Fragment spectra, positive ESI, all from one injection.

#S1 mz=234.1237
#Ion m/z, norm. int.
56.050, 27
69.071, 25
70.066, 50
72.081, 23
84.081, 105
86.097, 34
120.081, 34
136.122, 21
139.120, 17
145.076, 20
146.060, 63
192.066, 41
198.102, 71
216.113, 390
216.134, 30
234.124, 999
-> Tentative composition C12H16N3O2+. Eluted at 134 s.
Peaks:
56.050: C3H6N+
69.071: C5H9+
70.066: C4H8N+
72.081: C4H10N+
84.081: C5H10N+
86.097: C5H12N+
120.081: C8H10N+
145.076: C9H9N2+ (C3H7NO2 lost)
146.060: C9H8NO+ (C3H8N2O lost)
198.102: C12H12N3+ (2 H2O lost)
216.113: C12H14N3O+ (H2O lost)
234.124: C12H16N3O2+ (precursor)

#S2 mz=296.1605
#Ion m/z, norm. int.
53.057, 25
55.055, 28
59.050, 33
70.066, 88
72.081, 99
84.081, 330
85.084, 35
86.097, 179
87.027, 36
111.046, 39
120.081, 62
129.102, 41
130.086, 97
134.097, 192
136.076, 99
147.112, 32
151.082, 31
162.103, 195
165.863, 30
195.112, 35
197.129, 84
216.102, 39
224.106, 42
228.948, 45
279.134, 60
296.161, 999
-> Composition C14H22N3O4+; not identified further. Eluted at 135 s.
Peaks:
55.055: C4H7+
59.050: C3H7O+
70.066: C4H8N+
72.081: C4H10N+
84.081: C5H10N+
86.097: C5H12N+
120.081: C8H10N+
129.102: C6H13N2O+
130.086: C6H12NO2+
134.097: C9H12N+
136.076: C8H10NO+
147.112: C6H15N2O2+
162.103: C9H12N3+
197.129: C10H17N2O2+ (C4H5NO2 lost)
216.102: C13H14NO2+ (CH8N2O2 lost)
279.134: C14H19N2O4+ (NH3 lost)
296.161: C14H22N3O4+ (precursor)
Candidates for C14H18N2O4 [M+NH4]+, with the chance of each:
0.15 tyrosyl-proline, NC(Cc1ccc(O)cc1)C(=O)N1CCCC1C(=O)O
0.05 prolyltyrosine, O=C(O)C(Cc1ccc(O)cc1)NC(=O)C1CCCN1
0.80 not listed

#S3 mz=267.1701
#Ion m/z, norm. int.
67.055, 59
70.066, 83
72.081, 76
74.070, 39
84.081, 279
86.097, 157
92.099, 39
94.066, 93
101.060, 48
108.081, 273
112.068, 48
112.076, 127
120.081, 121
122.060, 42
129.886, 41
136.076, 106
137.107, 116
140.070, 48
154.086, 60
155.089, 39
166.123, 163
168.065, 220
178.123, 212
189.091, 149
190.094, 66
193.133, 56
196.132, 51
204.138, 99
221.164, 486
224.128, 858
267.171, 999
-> Tentative composition C14H23N2O3+. Eluted at 136 s.
Peaks:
67.055: C5H7+
70.066: C4H8N+
72.081: C4H10N+
84.081: C5H10N+
86.097: C5H12N+
94.066: C6H8N+
101.060: C5H9O2+
108.081: C7H10N+
112.076: C6H10NO+
120.081: C8H10N+
122.060: C7H8NO+
136.076: C8H10NO+
137.107: C8H13N2+
140.070: C7H10NO2+
154.086: C8H12NO2+
166.123: C10H16NO+
168.065: C8H10NO3+ (C6H13N lost)
178.123: C11H16NO+ (C3H7NO2 lost)
189.091: C12H13O2+ (C2H10N2O lost)
193.133: C11H17N2O+ (C3H6O2 lost)
204.138: C13H18NO+ (CH5NO2 lost)
221.164: C13H21N2O+ (CH2O2 lost)
224.128: C12H18NO3+ (C2H5N lost)
267.171: C14H23N2O3+ (precursor)

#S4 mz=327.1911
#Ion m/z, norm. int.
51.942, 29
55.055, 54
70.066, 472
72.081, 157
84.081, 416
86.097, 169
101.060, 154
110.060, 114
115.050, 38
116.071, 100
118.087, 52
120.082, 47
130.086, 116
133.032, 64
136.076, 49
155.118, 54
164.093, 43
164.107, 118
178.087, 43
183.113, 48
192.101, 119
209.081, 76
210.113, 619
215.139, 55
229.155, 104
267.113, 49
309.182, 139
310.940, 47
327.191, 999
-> Ion C16H27N2O5+, likely [M+H]+ of C16H26N2O5; structure open. Eluted at 137 s.
Peaks:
55.055: C4H7+
70.066: C4H8N+
72.081: C4H10N+
84.081: C5H10N+
86.097: C5H12N+
101.060: C5H9O2+
110.060: C6H8NO+
115.050: C4H7N2O2+
116.071: C5H10NO2+
118.087: C5H12NO2+
120.082: C8H10N+
130.086: C6H12NO2+
136.076: C8H10NO+
155.118: C8H15N2O+
164.107: C10H14NO+
178.087: C10H12NO2+
183.113: C9H15N2O2+
192.101: C11H14NO2+
209.081: C11H13O4+
210.113: C11H16NO3+
215.139: C10H19N2O3+
229.155: C11H21N2O3+ (C5H6O2 lost)
309.182: C16H25N2O4+ (H2O lost)
327.191: C16H27N2O5+ (precursor)

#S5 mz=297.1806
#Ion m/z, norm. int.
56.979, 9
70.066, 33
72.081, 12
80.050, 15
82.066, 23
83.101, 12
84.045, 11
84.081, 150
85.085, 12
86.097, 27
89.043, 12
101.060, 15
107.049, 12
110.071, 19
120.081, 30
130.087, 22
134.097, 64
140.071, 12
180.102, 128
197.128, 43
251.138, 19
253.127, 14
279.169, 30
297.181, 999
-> Composition C15H25N2O4+; not identified further. This ion alone may not settle the call. Eluted at 138 s.
Peaks:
70.066: C4H8N+
72.081: C4H10N+
80.050: C5H6N+
82.066: C5H8N+
84.045: C4H6NO+
84.081: C5H10N+
86.097: C5H12N+
101.060: C5H9O2+
107.049: C7H7O+
120.081: C8H10N+
130.087: C6H12NO2+
134.097: C9H12N+
140.071: C7H10NO2+
180.102: C10H14NO2+
197.128: C10H17N2O2+
297.181: C15H25N2O4+ (precursor)

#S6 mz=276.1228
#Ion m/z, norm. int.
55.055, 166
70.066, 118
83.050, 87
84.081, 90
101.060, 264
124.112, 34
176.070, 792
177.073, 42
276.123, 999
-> Composition C15H18NO4+; not identified further. Eluted at 138 s.
Peaks:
55.055: C4H7+
70.066: C4H8N+
83.050: C5H7O+
84.081: C5H10N+
101.060: C5H9O2+
124.112: C8H14N+
176.070: C10H10NO2+
276.123: C15H18NO4+ (precursor)

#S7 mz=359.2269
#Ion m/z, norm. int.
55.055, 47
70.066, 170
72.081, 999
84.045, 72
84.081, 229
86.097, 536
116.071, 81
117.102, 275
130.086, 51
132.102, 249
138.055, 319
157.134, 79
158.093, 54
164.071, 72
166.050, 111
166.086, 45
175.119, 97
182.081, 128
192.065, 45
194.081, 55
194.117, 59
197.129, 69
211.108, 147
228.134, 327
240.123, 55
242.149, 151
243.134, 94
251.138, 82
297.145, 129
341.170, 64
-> Ion C16H31N4O5+, likely [M+H]+ of C16H30N4O5; structure open. Eluted at 138 s.
Peaks:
55.055: C4H7+
70.066: C4H8N+
72.081: C4H10N+
84.045: C4H6NO+
84.081: C5H10N+
86.097: C5H12N+
116.071: C5H10NO2+
117.102: C5H13N2O+
130.086: C6H12NO2+
132.102: C6H14NO2+
138.055: C7H8NO2+
157.134: C8H17N2O+
158.093: C6H12N3O2+
164.071: C9H10NO2+
166.050: C8H8NO3+
166.086: C9H12NO2+
175.119: C6H15N4O2+
182.081: C9H12NO3+
194.081: C10H12NO3+
194.117: C11H16NO2+
197.129: C10H17N2O2+
211.108: C10H15N2O3+
228.134: C10H18N3O3+
240.123: C12H18NO4+
242.149: C11H20N3O3+
243.134: C11H19N2O4+
Candidates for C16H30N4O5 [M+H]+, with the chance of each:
0.15 Val-Gln-Ile, CCC(C)C(NC(=O)C(CCC(N)=O)NC(=O)C(N)C(C)C)C(=O)O
0.13 Val-Gln-Leu, CC(C)CC(NC(=O)C(CCC(N)=O)NC(=O)C(N)C(C)C)C(=O)O
0.72 not listed

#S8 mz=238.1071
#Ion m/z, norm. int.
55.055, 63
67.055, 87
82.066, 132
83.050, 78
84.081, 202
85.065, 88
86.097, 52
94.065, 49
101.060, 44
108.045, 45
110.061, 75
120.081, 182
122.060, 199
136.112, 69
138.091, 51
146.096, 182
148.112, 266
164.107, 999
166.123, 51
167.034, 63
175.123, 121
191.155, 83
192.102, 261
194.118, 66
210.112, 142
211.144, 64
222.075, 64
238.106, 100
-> Ion C12H16NO4+, likely [M+H]+ of C12H15NO4; structure open. Eluted at 139 s.
Peaks:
55.055: C4H7+
67.055: C5H7+
82.066: C5H8N+
83.050: C5H7O+
84.081: C5H10N+
85.065: C5H9O+
86.097: C5H12N+
94.065: C6H8N+
101.060: C5H9O2+
108.045: C6H6NO+
110.061: C6H8NO+
120.081: C8H10N+
122.060: C7H8NO+
136.112: C9H14N+
138.091: C8H12NO+
146.096: C10H12N+ (C2H4O4 lost)
148.112: C10H14N+ (C2H2O4 lost)
164.107: C10H14NO+ (C2H2O3 lost)
166.123: C10H16NO+ (C2O3 lost)
167.034: C8H7O4+ (C4H9N lost)
192.102: C11H14NO2+ (CH2O2 lost)
194.118: C11H16NO2+ (CO2 lost)
210.112: C11H16NO3+ (CO lost)
238.106: C12H16NO4+ (precursor)

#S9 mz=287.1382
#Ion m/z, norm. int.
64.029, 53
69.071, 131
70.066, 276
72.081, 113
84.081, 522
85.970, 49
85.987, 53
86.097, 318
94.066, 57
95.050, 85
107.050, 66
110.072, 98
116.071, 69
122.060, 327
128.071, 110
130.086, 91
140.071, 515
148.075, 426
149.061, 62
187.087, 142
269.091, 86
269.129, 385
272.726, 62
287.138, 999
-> Tentative composition C16H19N2O3+. Possibly formed in the source. Eluted at 142 s.
Peaks:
69.071: C5H9+
70.066: C4H8N+
72.081: C4H10N+
84.081: C5H10N+
85.987: C2NO3+
86.097: C5H12N+
94.066: C6H8N+
95.050: C6H7O+
107.050: C7H7O+
116.071: C5H10NO2+
122.060: C7H8NO+
128.071: C6H10NO2+
130.086: C6H12NO2+
140.071: C7H10NO2+
148.075: C9H10NO+
149.061: C9H9O2+
187.087: C11H11N2O+
269.129: C16H17N2O2+ (H2O lost)
287.138: C16H19N2O3+ (precursor)

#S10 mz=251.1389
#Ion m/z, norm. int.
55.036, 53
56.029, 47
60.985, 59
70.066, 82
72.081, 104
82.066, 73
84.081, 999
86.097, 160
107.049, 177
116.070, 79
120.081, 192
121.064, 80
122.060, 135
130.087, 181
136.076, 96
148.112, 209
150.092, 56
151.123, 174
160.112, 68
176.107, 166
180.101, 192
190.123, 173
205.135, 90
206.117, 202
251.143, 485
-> Tentative composition C13H19N2O3+. Eluted at 144 s.
Peaks:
70.066: C4H8N+
72.081: C4H10N+
82.066: C5H8N+
84.081: C5H10N+
86.097: C5H12N+
107.049: C7H7O+
116.070: C5H10NO2+
120.081: C8H10N+
121.064: C8H9O+
122.060: C7H8NO+
130.087: C6H12NO2+
136.076: C8H10NO+
148.112: C10H14N+
150.092: C9H12NO+
151.123: C9H15N2+
160.112: C11H14N+ (C2H5NO3 lost)
176.107: C11H14NO+ (C2H5NO2 lost)
180.101: C10H14NO2+ (C3H5NO lost)
190.123: C12H16NO+ (CH3NO2 lost)
206.117: C12H16NO2+ (CH3NO lost)

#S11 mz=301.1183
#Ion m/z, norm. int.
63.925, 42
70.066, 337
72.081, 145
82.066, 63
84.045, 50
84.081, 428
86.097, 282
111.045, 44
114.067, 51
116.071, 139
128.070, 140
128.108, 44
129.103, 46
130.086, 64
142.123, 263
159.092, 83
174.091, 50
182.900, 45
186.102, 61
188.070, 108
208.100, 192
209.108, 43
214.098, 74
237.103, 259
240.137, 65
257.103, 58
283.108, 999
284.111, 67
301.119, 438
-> Tentative composition C16H17N2O4+. Eluted at 146 s.
Peaks:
70.066: C4H8N+
72.081: C4H10N+
82.066: C5H8N+
84.045: C4H6NO+
84.081: C5H10N+
111.045: C6H7O2+
116.071: C5H10NO2+
128.070: C6H10NO2+
130.086: C6H12NO2+
159.092: C10H11N2+
174.091: C11H12NO+
208.100: C14H12N2+•
209.108: C14H13N2+ (C2H4O4 lost)
237.103: C15H13N2O+ (CH2O2 + H2O lost)
283.108: C16H15N2O3+ (H2O lost)
301.119: C16H17N2O4+ (precursor)

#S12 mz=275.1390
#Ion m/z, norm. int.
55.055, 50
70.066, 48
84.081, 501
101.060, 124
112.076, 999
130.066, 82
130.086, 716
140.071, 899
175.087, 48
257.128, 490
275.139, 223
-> Ion C15H19N2O3+, likely [M+H]+ of C15H18N2O3; structure open. Eluted at 147 s.
Peaks:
55.055: C4H7+
70.066: C4H8N+
84.081: C5H10N+
101.060: C5H9O2+
112.076: C6H10NO+
130.066: C9H8N+
130.086: C6H12NO2+
140.071: C7H10NO2+
175.087: C10H11N2O+
257.128: C15H17N2O2+ (H2O lost)
275.139: C15H19N2O3+ (precursor)
Candidates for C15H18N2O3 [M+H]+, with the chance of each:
0.10 O=C(O)CCCCNCC(=O)c1c[nH]c2ccccc12 (in silico)
0.90 not listed

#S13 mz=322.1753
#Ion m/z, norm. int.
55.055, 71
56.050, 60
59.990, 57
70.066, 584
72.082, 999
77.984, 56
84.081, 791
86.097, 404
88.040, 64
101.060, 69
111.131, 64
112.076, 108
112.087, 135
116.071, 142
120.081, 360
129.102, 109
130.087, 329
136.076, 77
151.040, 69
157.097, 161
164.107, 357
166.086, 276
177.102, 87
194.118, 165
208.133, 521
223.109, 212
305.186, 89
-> Ion C16H24N3O4+, likely [M+H]+ of C16H23N3O4; structure open. Eluted at 147 s.
Peaks:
55.055: C4H7+
56.050: C3H6N+
70.066: C4H8N+
72.082: C4H10N+
84.081: C5H10N+
86.097: C5H12N+
88.040: C3H6NO2+
101.060: C5H9O2+
112.076: C6H10NO+
112.087: C5H10N3+
116.071: C5H10NO2+
120.081: C8H10N+
129.102: C6H13N2O+
130.087: C6H12NO2+
136.076: C8H10NO+
151.040: C8H7O3+
157.097: C7H13N2O2+
164.107: C10H14NO+
166.086: C9H12NO2+
177.102: C10H13N2O+
194.118: C11H16NO2+
208.133: C12H18NO2+
223.109: C11H15N2O3+ (C5H9NO lost)
Candidates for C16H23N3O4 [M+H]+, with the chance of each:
0.18 Val-Gly-Phe, CC(C)C(N)C(=O)NCC(=O)NC(Cc1ccccc1)C(=O)O
0.82 not listed

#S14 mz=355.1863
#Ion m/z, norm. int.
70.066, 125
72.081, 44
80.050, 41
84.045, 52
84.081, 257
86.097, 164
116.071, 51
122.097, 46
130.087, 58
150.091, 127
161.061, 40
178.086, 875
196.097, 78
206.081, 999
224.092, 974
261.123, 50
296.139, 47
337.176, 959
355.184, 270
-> Tentative composition C17H27N2O6+. Eluted at 166 s.
Peaks:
70.066: C4H8N+
72.081: C4H10N+
80.050: C5H6N+
84.045: C4H6NO+
84.081: C5H10N+
86.097: C5H12N+
116.071: C5H10NO2+
122.097: C8H12N+
130.087: C6H12NO2+
150.091: C9H12NO+
161.061: C10H9O2+
178.086: C10H12NO2+
196.097: C10H14NO3+
206.081: C11H12NO3+
224.092: C11H14NO4+
261.123: C14H17N2O3+ (C3H10O3 lost)
337.176: C17H25N2O5+ (H2O lost)
355.184: C17H27N2O6+ (precursor)

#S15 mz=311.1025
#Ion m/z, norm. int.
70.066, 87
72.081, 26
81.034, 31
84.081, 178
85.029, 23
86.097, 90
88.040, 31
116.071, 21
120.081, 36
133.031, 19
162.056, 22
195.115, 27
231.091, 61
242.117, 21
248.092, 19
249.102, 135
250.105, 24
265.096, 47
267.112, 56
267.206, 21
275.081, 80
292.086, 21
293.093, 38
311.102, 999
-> Formula only (level 4): C17H14N2O4, [M+H]+. Eluted at 167 s.
Peaks:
70.066: C4H8N+
81.034: C5H5O+
85.029: C4H5O2+
88.040: C3H6NO2+
120.081: C8H10N+
162.056: C9H8NO2+
231.091: C16H11N2+ (CH4O4 lost)
249.102: C16H13N2O+ (CH2O3 lost)
267.112: C16H15N2O2+ (CO2 lost)
275.081: C17H11N2O2+ (2 H2O lost)
292.086: C17H12N2O3+•
293.093: C17H13N2O3+ (H2O lost)
311.102: C17H15N2O4+ (precursor)

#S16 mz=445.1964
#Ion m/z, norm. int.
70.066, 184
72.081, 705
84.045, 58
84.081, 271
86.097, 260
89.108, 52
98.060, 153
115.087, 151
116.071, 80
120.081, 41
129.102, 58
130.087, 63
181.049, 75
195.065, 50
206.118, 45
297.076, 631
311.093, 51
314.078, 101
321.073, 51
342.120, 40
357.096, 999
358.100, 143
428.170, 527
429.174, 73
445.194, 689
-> Unknown. Eluted at 168 s.

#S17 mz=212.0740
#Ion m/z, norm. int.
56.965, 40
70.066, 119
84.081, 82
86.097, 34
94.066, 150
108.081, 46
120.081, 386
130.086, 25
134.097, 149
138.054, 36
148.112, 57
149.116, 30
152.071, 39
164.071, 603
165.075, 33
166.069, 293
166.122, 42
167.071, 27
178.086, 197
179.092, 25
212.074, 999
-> Tentative composition C10H14NO2S+. Eluted at 176 s.
Peaks:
70.066: C4H8N+
84.081: C5H10N+
94.066: C6H8N+
108.081: C7H10N+
120.081: C8H10N+ (C2H4O2S lost)
130.086: C6H12NO2+ (C4H2S lost)
134.097: C9H12N+ (CH2O2S lost)
138.054: C7H8NO2+ (C3H6S lost)
148.112: C10H14N+ (O2S lost)
152.071: C8H10NO2+ (C2H4S lost)
164.071: C9H10NO2+ (CH4S lost)
166.069: C9H12NS+ (CH2O2 lost)
178.086: C10H12NO2+ (H2S lost)
212.074: C10H14NO2S+ (precursor)

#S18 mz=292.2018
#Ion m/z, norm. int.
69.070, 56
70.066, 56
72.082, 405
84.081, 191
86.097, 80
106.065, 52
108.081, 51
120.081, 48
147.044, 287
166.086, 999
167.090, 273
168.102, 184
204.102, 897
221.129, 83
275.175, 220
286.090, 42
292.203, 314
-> Composition C16H26N3O2+; not identified further. Eluted at 181 s.
Peaks:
69.070: C5H9+
70.066: C4H8N+
72.082: C4H10N+
84.081: C5H10N+
86.097: C5H12N+
106.065: C7H8N+
108.081: C7H10N+
120.081: C8H10N+
147.044: C9H7O2+
166.086: C9H12NO2+
168.102: C9H14NO2+
204.102: C12H14NO2+ (C4H12N2 lost)
221.129: C12H17N2O2+ (C4H9N lost)
292.203: C16H26N3O2+ (precursor)

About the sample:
Organism: Rattus norvegicus
Acquired on: Q Exactive
Run details: strain: Sprague Dawley; time: time point 1; treatment: control diet; latitude and longitude as deposited: 42.06 N, 87.67 W; extract: methanol-water methanol-water (1:1); material: feces; method: C18 reverse phase, positive mode, Q Exactive
Title: ONR Primary - Stool and Plasma
